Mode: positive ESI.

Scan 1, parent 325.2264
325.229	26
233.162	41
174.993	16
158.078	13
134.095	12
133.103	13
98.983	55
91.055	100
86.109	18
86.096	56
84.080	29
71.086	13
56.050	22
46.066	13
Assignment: Composition C21H29N2O+; not identified further. Estimated probability 1.00. RT = 17.3 min.
Fragment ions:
46.066: C2H8N+
56.050: C3H6N+
71.086: C5H11+
86.096: C5H12N+
91.055: C7H7+
325.229: precursor

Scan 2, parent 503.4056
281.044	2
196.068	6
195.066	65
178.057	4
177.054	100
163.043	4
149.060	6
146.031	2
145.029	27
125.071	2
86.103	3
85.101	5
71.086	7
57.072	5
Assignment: Composition C32H55O4+; not identified further. Estimated probability 0.96. RT = 17.4 min.
Fragment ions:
71.086: C5H11+
85.101: C6H13+
145.029: C9H5O2+
149.060: C9H9O2+
177.054: C10H9O3+
195.066: C10H11O4+

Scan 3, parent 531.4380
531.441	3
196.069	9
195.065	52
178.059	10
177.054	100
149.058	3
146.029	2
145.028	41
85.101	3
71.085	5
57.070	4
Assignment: Composition C34H59O4+; not identified further. Estimated probability 0.99. RT = 18.1 min.
Fragment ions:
57.070: C4H9+
71.085: C5H11+
145.028: C9H5O2+
177.054: C10H9O3+
195.065: C10H11O4+
531.441: precursor

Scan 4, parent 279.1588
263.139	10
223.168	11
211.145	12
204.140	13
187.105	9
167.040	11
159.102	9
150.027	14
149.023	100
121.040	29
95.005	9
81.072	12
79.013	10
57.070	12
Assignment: Composition C16H23O4+; not identified further. Estimated probability 0.94. RT = 19.2 min.
Ranked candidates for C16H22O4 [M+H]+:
Dibutyl phthalate, CCCCOC(=O)c1ccccc1C(=O)OCCCC, p=30%
Diisobutyl phthalate, CC(C)COC(=O)c1ccccc1C(=O)OCC(C)C, p=5%
not listed, p=65%
Fragment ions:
57.070: C4H9+
149.023: C8H5O3+ (C8H18O lost)
159.102: C8H15O3+ (C8H8O lost)
223.168: C14H23O2+ (C2O2 lost)

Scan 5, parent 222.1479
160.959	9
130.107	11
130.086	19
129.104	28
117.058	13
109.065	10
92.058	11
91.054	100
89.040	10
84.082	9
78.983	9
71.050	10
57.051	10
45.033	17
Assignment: Composition C13H20NO2+; not identified further. Estimated probability 0.96. RT = 19.5 min.
Fragment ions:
45.033: C2H5O+ (C11H15NO lost)
71.050: C4H7O+ (C9H13NO lost)
84.082: C5H10N+ (C8H10O2 lost)
91.054: C7H7+ (C6H13NO2 lost)
109.065: C7H9O+ (C6H11NO lost)
130.086: C6H12NO2+ (C7H8 lost)

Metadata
MS platform: Bruker Daltonics maXis series
Study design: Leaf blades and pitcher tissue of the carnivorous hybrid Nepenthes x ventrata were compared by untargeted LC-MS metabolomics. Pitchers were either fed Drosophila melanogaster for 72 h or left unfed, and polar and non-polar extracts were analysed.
This injection: method: diluted 1:10 injection, positive mode; run type: pooled QC
Title: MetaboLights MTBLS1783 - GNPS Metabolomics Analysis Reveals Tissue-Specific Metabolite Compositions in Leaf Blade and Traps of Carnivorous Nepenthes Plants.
